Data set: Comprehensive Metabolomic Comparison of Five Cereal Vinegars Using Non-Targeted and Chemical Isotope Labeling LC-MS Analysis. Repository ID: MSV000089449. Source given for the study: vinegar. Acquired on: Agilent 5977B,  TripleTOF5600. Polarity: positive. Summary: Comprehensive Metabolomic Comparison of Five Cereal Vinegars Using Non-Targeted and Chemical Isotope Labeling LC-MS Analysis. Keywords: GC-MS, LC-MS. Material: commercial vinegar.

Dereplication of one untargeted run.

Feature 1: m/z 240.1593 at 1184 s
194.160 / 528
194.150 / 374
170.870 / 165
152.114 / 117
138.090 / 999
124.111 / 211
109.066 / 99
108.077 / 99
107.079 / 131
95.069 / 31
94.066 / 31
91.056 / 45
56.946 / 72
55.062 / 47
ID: No annotation.

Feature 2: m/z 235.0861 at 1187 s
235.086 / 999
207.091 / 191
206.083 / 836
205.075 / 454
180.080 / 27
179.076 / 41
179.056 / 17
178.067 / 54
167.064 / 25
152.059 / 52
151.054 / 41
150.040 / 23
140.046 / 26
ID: Ion C15H11N2O+, likely [M+H]+ of C15H10N2O; structure open.
Peak assignments: 235.086 = C15H11N2O+ precursor | 207.091 = C14H11N2+ (CO lost) | 206.083 = C14H10N2+• | 205.075 = C14H9N2+ (CH2O lost) | 151.054 = C12H7+ (C3H4N2O lost)
Ranked candidates for C15H10N2O [M+H]+: 0.08 1-(furan-3-yl)-9H-pyrido[3,4-b]indole, c1ccc2c(c1)[nH]c1c(-c3ccoc3)nccc12 | 0.04 2,10-dihydropyrrolo[2,3-a]carbazole-3-carbaldehyde, O=CC1=c2ccc3c([nH]c4ccccc43)c2=NC1 | 0.04 1-(furan-2-yl)-9H-pyrido[3,4-b]indole, c1coc(-c2nccc3c2[nH]c2ccccc23)c1 | 0.84 none of these

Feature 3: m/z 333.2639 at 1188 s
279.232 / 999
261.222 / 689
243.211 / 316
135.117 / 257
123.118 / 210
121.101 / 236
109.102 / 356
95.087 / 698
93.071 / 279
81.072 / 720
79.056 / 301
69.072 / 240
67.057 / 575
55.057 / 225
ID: Ion formula C18H37O5+; adduct and structure open. This ion alone may not settle the call.
Peak assignments: 279.232 = C18H31O2+ (3 H2O lost) | 261.222 = C18H29O+ (H8O4 lost) | 243.211 = C18H27+ (H10O5 lost) | 135.117 = C10H15+ | 123.118 = C9H15+ | 121.101 = C9H13+ | 109.102 = C8H13+ | 95.087 = C7H11+ | 93.071 = C7H9+

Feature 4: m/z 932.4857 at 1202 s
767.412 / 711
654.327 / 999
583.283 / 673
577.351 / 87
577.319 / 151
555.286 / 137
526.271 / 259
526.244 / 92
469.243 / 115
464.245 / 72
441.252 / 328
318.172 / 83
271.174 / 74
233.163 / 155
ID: No confident match or formula.

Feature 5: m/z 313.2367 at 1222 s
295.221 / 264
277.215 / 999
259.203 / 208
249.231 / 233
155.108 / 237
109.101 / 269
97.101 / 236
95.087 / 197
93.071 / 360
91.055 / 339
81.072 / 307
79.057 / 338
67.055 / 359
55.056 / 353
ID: Ion formula C18H33O4+; adduct and structure open.
Peak assignments: 277.215 = C18H29O2+ (2 H2O lost) | 109.101 = C8H13+ | 97.101 = C7H13+ | 93.071 = C7H9+ | 91.055 = C7H7+ | 67.055 = C5H7+

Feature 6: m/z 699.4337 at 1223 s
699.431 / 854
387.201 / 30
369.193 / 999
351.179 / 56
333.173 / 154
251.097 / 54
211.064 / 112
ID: Unknown.

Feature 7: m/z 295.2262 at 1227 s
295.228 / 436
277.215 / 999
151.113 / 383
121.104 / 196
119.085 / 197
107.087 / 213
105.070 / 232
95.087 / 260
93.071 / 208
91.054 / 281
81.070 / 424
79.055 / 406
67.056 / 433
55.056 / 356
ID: Ion formula C18H31O3+; adduct and structure open.
Peak assignments: 295.228 = C18H31O3+ precursor | 277.215 = C18H29O2+ (H2O lost) | 119.085 = C9H11+ | 107.087 = C8H11+ | 105.070 = C8H9+ | 95.087 = C7H11+ | 93.071 = C7H9+ | 91.054 = C7H7+ | 81.070 = C6H9+ | 79.055 = C6H7+

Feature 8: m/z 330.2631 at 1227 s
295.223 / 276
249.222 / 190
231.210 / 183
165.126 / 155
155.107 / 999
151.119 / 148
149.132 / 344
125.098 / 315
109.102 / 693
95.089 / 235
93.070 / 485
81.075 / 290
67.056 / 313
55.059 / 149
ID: Ion formula C18H36NO4+; adduct and structure open.
Peak assignments: 249.222 = C17H29O+ (CH7NO3 lost) | 231.210 = C17H27+ (CH9NO4 lost) | 155.107 = C9H15O2+ | 149.132 = C11H17+ | 109.102 = C8H13+ | 93.070 = C7H9+

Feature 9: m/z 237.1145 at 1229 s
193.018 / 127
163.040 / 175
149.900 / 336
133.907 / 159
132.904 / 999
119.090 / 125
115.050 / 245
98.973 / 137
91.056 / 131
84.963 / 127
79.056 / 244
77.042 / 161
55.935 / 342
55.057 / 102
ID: No annotation.

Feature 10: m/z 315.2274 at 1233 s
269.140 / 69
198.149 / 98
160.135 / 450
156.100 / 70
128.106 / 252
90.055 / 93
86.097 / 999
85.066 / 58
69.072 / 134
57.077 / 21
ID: Ion C16H31N2O4+, likely [M+H]+ of C16H30N2O4; structure open.
Peak assignments: 198.149 = C11H20NO2+ | 160.135 = C8H18NO2+ | 90.055 = C3H8NO2+ | 86.097 = C5H12N+

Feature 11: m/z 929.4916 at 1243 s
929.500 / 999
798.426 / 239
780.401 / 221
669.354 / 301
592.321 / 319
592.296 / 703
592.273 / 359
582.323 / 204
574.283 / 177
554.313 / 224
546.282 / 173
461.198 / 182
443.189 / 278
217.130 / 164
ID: Not annotated.

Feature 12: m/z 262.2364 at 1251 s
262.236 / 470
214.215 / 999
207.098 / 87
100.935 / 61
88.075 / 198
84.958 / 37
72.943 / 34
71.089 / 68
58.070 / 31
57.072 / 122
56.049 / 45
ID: No confident match or formula.

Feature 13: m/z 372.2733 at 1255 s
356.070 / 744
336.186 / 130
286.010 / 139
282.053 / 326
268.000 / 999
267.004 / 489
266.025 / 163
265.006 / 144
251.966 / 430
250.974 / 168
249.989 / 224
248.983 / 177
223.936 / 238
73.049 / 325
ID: No confident match or formula.

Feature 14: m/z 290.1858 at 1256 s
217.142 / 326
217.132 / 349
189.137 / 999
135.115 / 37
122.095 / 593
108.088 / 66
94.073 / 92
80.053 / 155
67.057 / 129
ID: No confident match or formula.

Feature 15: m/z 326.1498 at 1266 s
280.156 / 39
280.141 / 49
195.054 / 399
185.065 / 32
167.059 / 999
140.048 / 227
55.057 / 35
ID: Ion C18H20N3O3+, likely [M+H]+ of C18H19N3O3; structure open.
Peak assignments: 167.059 = C8H9NO3+• | 140.048 = C7H8O3+•

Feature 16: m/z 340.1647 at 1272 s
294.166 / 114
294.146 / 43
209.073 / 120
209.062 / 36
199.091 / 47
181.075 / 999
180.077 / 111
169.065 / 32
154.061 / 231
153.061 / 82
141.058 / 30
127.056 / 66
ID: Ion C19H22N3O3+, likely [M+H]+ of C19H21N3O3; structure open.
Peak assignments: 181.075 = C12H9N2+ | 180.077 = C8H10N3O2+ | 154.061 = C6H8N3O2+
Ranked candidates for C19H21N3O3 [M+H]+: 0.07 Cc1nc(C(=O)NC(CC(C)C)C(=O)O)cc2c1[nH]c1ccccc12 | 0.07 CCC(C)C(NC(=O)c1cc2c([nH]c3ccccc32)c(C)n1)C(=O)O | 0.86 none of these

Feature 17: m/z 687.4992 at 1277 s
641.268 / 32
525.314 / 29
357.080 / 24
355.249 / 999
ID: Ion C36H72NaO10+, likely [2M+Na]+ of C18H36O5; structure open. Likely class: Fatty Acyls. This ion alone may not settle the call.
Peak assignments: 355.249 = C20H35O5+

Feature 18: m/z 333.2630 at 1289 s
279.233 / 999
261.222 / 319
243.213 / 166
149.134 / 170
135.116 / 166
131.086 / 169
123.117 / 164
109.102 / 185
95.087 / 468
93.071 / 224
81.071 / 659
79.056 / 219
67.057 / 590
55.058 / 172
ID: Ion formula C18H37O5+; adduct and structure open.
Peak assignments: 279.233 = C18H31O2+ (3 H2O lost) | 261.222 = C18H29O+ (H8O4 lost) | 243.213 = C18H27+ (H10O5 lost) | 149.134 = C11H17+ | 135.116 = C10H15+ | 131.086 = C10H11+ | 123.117 = C9H15+ | 109.102 = C8H13+ | 93.071 = C7H9+

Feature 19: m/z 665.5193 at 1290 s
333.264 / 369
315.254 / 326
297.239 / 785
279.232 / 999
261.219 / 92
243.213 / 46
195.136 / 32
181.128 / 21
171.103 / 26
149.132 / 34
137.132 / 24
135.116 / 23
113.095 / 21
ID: Ion formula C36H73O10+; adduct and structure open.
Peak assignments: 333.264 = C18H37O5+ | 315.254 = C18H35O4+ | 279.232 = C18H31O2+

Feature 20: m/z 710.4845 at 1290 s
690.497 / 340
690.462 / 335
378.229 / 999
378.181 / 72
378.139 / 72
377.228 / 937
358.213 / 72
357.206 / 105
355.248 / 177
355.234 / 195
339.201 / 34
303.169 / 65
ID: No annotation.

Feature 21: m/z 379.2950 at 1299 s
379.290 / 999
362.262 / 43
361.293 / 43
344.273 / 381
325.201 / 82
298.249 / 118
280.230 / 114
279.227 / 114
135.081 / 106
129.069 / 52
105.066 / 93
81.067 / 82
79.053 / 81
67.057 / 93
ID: Unknown.

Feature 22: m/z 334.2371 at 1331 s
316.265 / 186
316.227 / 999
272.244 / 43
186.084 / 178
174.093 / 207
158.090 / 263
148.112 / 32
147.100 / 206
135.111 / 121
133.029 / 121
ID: Ion formula C20H32NO3+; adduct and structure open.
Peak assignments: 316.227 = C20H30NO2+ (H2O lost) | 174.093 = C11H12NO+ | 133.029 = C8H5O2+

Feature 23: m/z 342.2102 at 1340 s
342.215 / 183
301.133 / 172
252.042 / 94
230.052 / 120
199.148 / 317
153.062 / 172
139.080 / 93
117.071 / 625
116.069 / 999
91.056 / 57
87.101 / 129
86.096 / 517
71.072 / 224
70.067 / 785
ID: Not annotated.

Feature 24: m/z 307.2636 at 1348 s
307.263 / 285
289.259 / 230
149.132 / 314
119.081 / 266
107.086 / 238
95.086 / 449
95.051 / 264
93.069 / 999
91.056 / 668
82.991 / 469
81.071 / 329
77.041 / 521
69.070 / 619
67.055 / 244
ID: Ion formula C20H35O2+; adduct and structure open.
Peak assignments: 307.263 = C20H35O2+ precursor | 149.132 = C11H17+ | 107.086 = C8H11+ | 95.086 = C7H11+ | 93.069 = C7H9+ | 81.071 = C6H9+ | 69.070 = C5H9+ | 67.055 = C5H7+

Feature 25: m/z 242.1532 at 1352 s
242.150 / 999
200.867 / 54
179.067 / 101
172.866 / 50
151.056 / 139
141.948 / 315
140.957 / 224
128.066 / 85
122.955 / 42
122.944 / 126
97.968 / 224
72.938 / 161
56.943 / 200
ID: No annotation.

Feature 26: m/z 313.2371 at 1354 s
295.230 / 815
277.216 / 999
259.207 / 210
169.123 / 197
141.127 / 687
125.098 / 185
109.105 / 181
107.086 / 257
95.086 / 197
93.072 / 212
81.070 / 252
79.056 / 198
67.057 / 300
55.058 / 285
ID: Ion formula C18H33O4+; adduct and structure open. This ion alone may not settle the call.
Peak assignments: 277.216 = C18H29O2+ (2 H2O lost) | 259.207 = C18H27O+ (3 H2O lost) | 169.123 = C10H17O2+ | 141.127 = C9H17O+ | 107.086 = C8H11+ | 95.086 = C7H11+ | 81.070 = C6H9+

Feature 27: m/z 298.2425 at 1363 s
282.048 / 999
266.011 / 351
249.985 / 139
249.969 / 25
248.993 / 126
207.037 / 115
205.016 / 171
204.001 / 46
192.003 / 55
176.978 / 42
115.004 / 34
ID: No annotation.

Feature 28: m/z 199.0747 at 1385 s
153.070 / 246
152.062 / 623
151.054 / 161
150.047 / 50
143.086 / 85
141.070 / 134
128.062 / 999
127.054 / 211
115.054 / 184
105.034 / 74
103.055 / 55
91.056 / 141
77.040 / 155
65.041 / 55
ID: Ion formula C13H11O2+; adduct and structure open.
Peak assignments: 153.070 = C12H9+ (CH2O2 lost) | 152.062 = C12H8+• | 151.054 = C12H7+ (CH4O2 lost) | 143.086 = C11H11+ (C2O2 lost) | 141.070 = C11H9+ (C2H2O2 lost) | 128.062 = C10H8+• | 127.054 = C10H7+ (C3H4O2 lost) | 115.054 = C9H7+ (C4H4O2 lost) | 105.034 = C7H5O+ (C6H6O lost) | 103.055 = C8H7+ (C5H4O2 lost)

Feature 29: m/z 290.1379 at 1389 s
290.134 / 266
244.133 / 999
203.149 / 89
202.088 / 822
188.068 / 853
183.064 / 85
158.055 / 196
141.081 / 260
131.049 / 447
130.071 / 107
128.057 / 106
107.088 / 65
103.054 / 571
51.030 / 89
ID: Ion C16H20NO4+, likely [M+H]+ of C16H19NO4; structure open.
Peak assignments: 244.133 = C15H18NO2+ (CH2O2 lost) | 202.088 = C12H12NO2+ (C4H8O2 lost) | 183.064 = C9H11O4+ | 131.049 = C9H7O+ | 103.054 = C8H7+

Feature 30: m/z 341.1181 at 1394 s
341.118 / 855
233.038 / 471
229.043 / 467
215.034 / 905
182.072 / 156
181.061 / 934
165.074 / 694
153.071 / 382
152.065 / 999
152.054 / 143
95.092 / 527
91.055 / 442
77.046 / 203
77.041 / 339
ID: No confident match or formula.

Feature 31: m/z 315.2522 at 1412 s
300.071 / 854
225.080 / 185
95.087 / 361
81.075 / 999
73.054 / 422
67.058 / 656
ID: Unassigned.

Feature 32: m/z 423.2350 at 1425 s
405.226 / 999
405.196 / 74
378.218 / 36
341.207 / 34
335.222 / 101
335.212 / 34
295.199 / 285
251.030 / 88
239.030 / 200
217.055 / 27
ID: No confident match or formula.

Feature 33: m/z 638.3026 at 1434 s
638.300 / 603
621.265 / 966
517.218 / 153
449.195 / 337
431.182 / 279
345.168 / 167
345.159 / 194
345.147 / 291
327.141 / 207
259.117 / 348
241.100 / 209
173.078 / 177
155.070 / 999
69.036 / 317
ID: Ion formula C28H48NO15+; adduct and structure open. This ion alone may not settle the call.
Peak assignments: 638.300 = C28H48NO15+ precursor | 517.218 = C23H35NO12+• | 431.182 = C19H29NO10+• | 345.168 = C20H25O5+ | 345.159 = C19H23NO5+• | 345.147 = C23H21O3+ | 259.117 = C12H19O6+ | 155.070 = C8H11O3+
